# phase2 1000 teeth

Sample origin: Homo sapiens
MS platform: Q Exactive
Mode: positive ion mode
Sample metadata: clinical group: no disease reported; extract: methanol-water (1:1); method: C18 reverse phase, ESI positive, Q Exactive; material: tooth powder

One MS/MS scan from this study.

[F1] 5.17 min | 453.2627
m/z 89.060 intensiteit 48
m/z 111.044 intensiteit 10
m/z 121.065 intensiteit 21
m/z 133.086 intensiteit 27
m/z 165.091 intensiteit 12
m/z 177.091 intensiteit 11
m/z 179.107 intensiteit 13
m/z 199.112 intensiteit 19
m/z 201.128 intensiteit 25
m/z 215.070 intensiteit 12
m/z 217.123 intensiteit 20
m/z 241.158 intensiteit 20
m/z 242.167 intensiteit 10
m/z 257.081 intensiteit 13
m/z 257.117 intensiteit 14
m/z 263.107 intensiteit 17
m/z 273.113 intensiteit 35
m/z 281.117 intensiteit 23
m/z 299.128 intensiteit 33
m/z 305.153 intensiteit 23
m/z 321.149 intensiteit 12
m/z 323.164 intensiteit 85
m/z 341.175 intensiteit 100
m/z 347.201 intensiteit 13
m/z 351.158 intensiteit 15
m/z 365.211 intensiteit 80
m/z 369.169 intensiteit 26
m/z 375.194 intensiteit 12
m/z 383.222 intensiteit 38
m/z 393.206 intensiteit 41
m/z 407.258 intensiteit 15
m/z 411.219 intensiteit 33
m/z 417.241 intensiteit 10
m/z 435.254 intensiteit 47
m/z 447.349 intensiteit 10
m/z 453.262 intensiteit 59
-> Composition C28H37O5+; not identified further. Confidence 0.99.
Peak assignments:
- 453.262 = precursor
- 435.254 = C28H35O4+
- 417.241 = C28H33O3+
- 407.258 = C27H35O3+
- 393.206 = C25H29O4+
- 383.222 = C24H31O4+
- 375.194 = C25H27O3+
- 369.169 = C22H25O5+
- 365.211 = C24H29O3+
- 351.158 = C22H23O4+
- 347.201 = C24H27O2+
- 341.175 = C21H25O4+
- 323.164 = C21H23O3+
- 321.149 = C21H21O3+
- 305.153 = C21H21O2+
- 299.128 = C18H19O4+
- 281.117 = C18H17O3+
- 273.113 = C16H17O4+
- 263.107 = C18H15O2+
- 257.117 = C16H17O3+
- 257.081 = C15H13O4+
- 241.158 = C17H21O+
- 215.070 = C13H11O3+
- 201.128 = C14H17O+
- 199.112 = C14H15O+
- 179.107 = C11H15O2+
- 177.091 = C11H13O2+
- 165.091 = C10H13O2+
- 121.065 = C8H9O+
- 111.044 = C6H7O2+
